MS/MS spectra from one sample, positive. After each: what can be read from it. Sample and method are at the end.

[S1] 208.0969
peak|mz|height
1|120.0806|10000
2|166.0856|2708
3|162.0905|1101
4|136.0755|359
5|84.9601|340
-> Level 2: N-acetylphenylalanine | C11H13NO3 | [M+H]+ | C(c1ccccc1)C(NC(C)=O)C(=O)O No standard was run, so an isomer is possible. Retention 3897 s.
Annotated peaks: 120.0806 C8H10N+ phenylalanine immonium; 162.0905 C10H12NO+ (loss of CH2O2); 166.0856 C9H12NO2+ (loss of C2H2O)

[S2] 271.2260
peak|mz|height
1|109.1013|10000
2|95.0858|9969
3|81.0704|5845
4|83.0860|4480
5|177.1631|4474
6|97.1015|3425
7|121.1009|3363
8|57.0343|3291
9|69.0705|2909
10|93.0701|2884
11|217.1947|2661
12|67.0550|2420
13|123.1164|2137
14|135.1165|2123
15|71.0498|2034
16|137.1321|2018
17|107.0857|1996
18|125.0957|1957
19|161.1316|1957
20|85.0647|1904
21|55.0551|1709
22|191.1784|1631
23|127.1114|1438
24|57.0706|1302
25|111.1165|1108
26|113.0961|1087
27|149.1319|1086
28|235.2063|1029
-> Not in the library, but it fragments like FA 18:2;O offset by -26.0157 = -C2H2. That gives C16H30O3 ([M+H]+). Suggests C2H2 fewer. The link is tentative. Retention 3913 s.
Annotated peaks: 55.0551 C4H7+; 57.0343 C3H5O+; 57.0706 C4H9+; 67.0550 C5H7+; 69.0705 C5H9+; 71.0498 C4H7O+; 81.0704 C6H9+; 83.0860 C6H11+; 85.0647 C5H9O+; 93.0701 C7H9+; 95.0858 C7H11+; 97.1015 C7H13+; 107.0857 C8H11+; 109.1013 C8H13+; 111.1165 C8H15+; 113.0961 C7H13O+; 121.1009 C9H13+; 123.1164 C9H15+; 125.0957 C8H13O+; 127.1114 C8H15O+; 135.1165 C10H15+; 137.1321 C10H17+; 149.1319 C11H17+; 217.1947 C16H25+ (loss of 3 H2O); 235.2063 C16H27O+ (loss of 2 H2O)

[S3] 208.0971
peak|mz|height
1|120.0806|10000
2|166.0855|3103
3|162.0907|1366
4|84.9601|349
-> N-acetylphenylalanine, C11H13NO3, [M+H]+, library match (level 2). SMILES CC(=O)NC(Cc1ccccc1)C(=O)O No standard was run, so an isomer is possible. Retention 3914 s.
Annotated peaks: 120.0806 C8H10N+ phenylalanine immonium; 162.0907 C10H12NO+ (loss of CH2O2); 166.0855 C9H12NO2+ (loss of C2H2O)

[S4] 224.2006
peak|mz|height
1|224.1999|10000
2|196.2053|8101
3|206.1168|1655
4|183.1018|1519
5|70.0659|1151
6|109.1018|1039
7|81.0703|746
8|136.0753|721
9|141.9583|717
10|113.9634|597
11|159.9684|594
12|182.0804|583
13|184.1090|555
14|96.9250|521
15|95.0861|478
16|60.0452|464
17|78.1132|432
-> Ion formula C14H26NO+; adduct and structure open. Estimated probability 0.98. Retention 3898 s.
Annotated peaks: 60.0452 C2H6NO+; 70.0659 C4H8N+; 81.0703 C6H9+; 95.0861 C7H11+; 109.1018 C8H13+; 196.2053 C13H26N+ (loss of CO); 224.1999 precursor

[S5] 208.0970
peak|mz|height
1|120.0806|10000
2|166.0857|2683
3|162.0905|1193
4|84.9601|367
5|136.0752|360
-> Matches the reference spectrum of N-acetylphenylalanine. Formula C11H13NO3, ion [M+H]+, structure CC(=O)NC(Cc1ccccc1)C(=O)O. Retention 3910 s.
Annotated peaks: 120.0806 C8H10N+ phenylalanine immonium; 162.0905 C10H12NO+ (loss of CH2O2); 166.0857 C9H12NO2+ (loss of C2H2O)

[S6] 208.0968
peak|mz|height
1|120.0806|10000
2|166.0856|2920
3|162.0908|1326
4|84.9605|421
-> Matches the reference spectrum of N-acetylphenylalanine. Formula C11H13NO3, ion [M+H]+, structure CC(=O)NC(Cc1ccccc1)C(=O)O. Retention 3901 s.
Annotated peaks: 120.0806 C8H10N+ phenylalanine immonium; 162.0908 C10H12NO+ (loss of CH2O2); 166.0856 C9H12NO2+ (loss of C2H2O)

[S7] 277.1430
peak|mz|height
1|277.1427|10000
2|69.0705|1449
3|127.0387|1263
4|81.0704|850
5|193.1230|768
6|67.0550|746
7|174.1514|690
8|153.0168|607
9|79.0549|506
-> Ion formula C16H21O4+; adduct and structure open. Estimated probability 0.93. Retention 3910 s.
Candidates for C16H20O4 [M+H]+, with the chance of each: C#CCCCCCCCC(=O)Cc1cc(O)cc(=O)o1 (in silico), p=0.19; other, p=0.81
Annotated peaks: 67.0550 C5H7+; 69.0705 C5H9+; 79.0549 C6H7+; 81.0704 C6H9+; 127.0387 C6H7O3+; 153.0168 C7H5O4+; 193.1230 C12H17O2+ (loss of C4H4O2); 277.1427 precursor

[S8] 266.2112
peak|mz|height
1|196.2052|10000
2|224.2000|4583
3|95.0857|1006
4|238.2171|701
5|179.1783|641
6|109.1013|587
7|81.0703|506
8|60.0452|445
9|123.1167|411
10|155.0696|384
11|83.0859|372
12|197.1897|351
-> Ion formula C16H28NO2+; adduct and structure open. Estimated probability 0.93. Retention 3913 s.
Annotated peaks: 60.0452 C2H6NO+; 81.0703 C6H9+; 95.0857 C7H11+; 109.1013 C8H13+; 123.1167 C9H15+; 179.1783 C13H23+ (loss of C3H5NO2); 196.2052 C13H26N+ (loss of C3H2O2); 224.2000 C14H26NO+ (loss of C2H2O); 238.2171 C15H28NO+ (loss of CO)

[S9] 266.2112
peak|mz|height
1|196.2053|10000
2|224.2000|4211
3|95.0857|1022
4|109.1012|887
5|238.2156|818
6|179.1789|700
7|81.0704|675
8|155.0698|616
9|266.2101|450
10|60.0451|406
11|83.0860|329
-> Ion formula C16H28NO2+; adduct and structure open. Estimated probability 0.93. Retention 3916 s.
Annotated peaks: 60.0451 C2H6NO+; 81.0704 C6H9+; 95.0857 C7H11+; 109.1012 C8H13+; 179.1789 C13H23+ (loss of C3H5NO2); 196.2053 C13H26N+ (loss of C3H2O2); 224.2000 C14H26NO+ (loss of C2H2O); 238.2156 C15H28NO+ (loss of CO); 266.2101 precursor

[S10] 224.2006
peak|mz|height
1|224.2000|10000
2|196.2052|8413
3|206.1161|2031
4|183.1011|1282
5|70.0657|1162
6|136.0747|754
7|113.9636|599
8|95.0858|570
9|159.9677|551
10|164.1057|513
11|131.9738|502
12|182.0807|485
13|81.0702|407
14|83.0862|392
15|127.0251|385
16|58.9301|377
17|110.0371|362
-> Ion formula C14H26NO+; adduct and structure open. Estimated probability 0.98. Retention 3896 s.
Annotated peaks: 70.0657 C4H8N+; 81.0702 C6H9+; 83.0862 C6H11+; 95.0858 C7H11+; 196.2052 C13H26N+ (loss of CO); 224.2000 precursor

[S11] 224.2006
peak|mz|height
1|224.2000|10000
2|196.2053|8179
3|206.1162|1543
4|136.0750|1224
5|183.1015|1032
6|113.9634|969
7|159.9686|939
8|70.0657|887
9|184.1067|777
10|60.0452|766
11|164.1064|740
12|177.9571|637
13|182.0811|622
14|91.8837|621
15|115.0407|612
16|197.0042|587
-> Ion formula C14H26NO+; adduct and structure open. Estimated probability 0.98. Retention 3901 s.
Annotated peaks: 60.0452 C2H6NO+; 70.0657 C4H8N+; 196.2053 C13H26N+ (loss of CO); 224.2000 precursor

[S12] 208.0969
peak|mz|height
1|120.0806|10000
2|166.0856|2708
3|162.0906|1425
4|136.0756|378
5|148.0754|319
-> [M+H]+ of N-acetylphenylalanine (C11H13NO3); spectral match. CC(=O)NC(Cc1ccccc1)C(=O)O A positional isomer or stereoisomer could give the same spectrum. Retention 3904 s.
Annotated peaks: 120.0806 C8H10N+ phenylalanine immonium; 162.0906 C10H12NO+ (loss of CH2O2); 166.0856 C9H12NO2+ (loss of C2H2O)

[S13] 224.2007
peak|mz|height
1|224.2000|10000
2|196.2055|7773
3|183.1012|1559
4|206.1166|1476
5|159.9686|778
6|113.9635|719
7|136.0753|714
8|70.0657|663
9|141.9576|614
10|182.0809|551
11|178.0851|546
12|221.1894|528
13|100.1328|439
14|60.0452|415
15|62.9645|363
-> Ion formula C14H26NO+; adduct and structure open. Estimated probability 0.98. Retention 3900 s.
Annotated peaks: 60.0452 C2H6NO+; 70.0657 C4H8N+; 196.2055 C13H26N+ (loss of CO); 224.2000 precursor

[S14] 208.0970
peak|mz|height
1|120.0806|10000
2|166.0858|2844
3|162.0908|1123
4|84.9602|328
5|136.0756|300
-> N-acetylphenylalanine, C11H13NO3, [M+H]+, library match (level 2). SMILES CC(=O)NC(Cc1ccccc1)C(=O)O A positional isomer or stereoisomer could give the same spectrum. Retention 3907 s.
Annotated peaks: 120.0806 C8H10N+ phenylalanine immonium; 162.0908 C10H12NO+ (loss of CH2O2); 166.0858 C9H12NO2+ (loss of C2H2O)

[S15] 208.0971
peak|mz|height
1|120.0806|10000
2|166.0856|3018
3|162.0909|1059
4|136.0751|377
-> [M+H]+ of N-acetylphenylalanine (C11H13NO3); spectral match. O=C(O)C(Cc1ccccc1)NC(C)=O. Retention 3915 s.
Annotated peaks: 120.0806 C8H10N+ phenylalanine immonium; 162.0909 C10H12NO+ (loss of CH2O2); 166.0856 C9H12NO2+ (loss of C2H2O)

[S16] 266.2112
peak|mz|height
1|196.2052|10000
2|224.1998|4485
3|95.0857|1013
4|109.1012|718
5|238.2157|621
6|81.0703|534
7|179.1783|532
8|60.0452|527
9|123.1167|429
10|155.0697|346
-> Ion formula C16H28NO2+; adduct and structure open. Estimated probability 0.93. Retention 3912 s.
Annotated peaks: 60.0452 C2H6NO+; 81.0703 C6H9+; 95.0857 C7H11+; 109.1012 C8H13+; 123.1167 C9H15+; 179.1783 C13H23+ (loss of C3H5NO2); 196.2052 C13H26N+ (loss of C3H2O2); 224.1998 C14H26NO+ (loss of C2H2O); 238.2157 C15H28NO+ (loss of CO)

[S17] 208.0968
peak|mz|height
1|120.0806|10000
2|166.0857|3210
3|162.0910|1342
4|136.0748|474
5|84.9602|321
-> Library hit: N-acetylphenylalanine; C11H13NO3; [M+H]+; c1ccc(CC(NC(C)=O)C(=O)O)cc1. Retention 3898 s.
Annotated peaks: 120.0806 C8H10N+ phenylalanine immonium; 162.0910 C10H12NO+ (loss of CH2O2); 166.0857 C9H12NO2+ (loss of C2H2O)

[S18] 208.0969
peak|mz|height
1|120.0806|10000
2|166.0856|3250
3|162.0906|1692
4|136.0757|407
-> N-acetylphenylalanine, C11H13NO3, [M+H]+, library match (level 2). SMILES CC(=O)NC(Cc1ccccc1)C(=O)O Regioisomers cannot be ruled out by MS2. Retention 3905 s.
Annotated peaks: 120.0806 C8H10N+ phenylalanine immonium; 162.0906 C10H12NO+ (loss of CH2O2); 166.0856 C9H12NO2+ (loss of C2H2O)

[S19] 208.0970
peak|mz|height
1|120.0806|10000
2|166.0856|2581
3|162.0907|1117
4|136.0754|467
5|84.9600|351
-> Neutral formula C11H13NO3 ([M+H]+); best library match N-acetylphenylalanine, SMILES CC(=O)NC(Cc1ccccc1)C(=O)O. Retention 3900 s.
Annotated peaks: 120.0806 C8H10N+ phenylalanine immonium; 162.0907 C10H12NO+ (loss of CH2O2); 166.0856 C9H12NO2+ (loss of C2H2O)

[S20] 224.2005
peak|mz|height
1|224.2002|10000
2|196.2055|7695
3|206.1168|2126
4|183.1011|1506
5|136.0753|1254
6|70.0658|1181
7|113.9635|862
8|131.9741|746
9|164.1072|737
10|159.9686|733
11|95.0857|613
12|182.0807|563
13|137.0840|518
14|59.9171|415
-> Ion formula C14H26NO+; adduct and structure open. Estimated probability 0.98. Retention 3899 s.
Annotated peaks: 70.0658 C4H8N+; 95.0857 C7H11+; 196.2055 C13H26N+ (loss of CO); 224.2002 precursor

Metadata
Sample origin: Streptomyces coelicolor
MS platform: Diones UltiMate 3000
Preparation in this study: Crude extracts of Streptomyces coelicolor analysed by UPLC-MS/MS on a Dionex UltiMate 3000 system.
Data set: Streptomyces data August 2019
Keywords: Streptomyces
MassIVE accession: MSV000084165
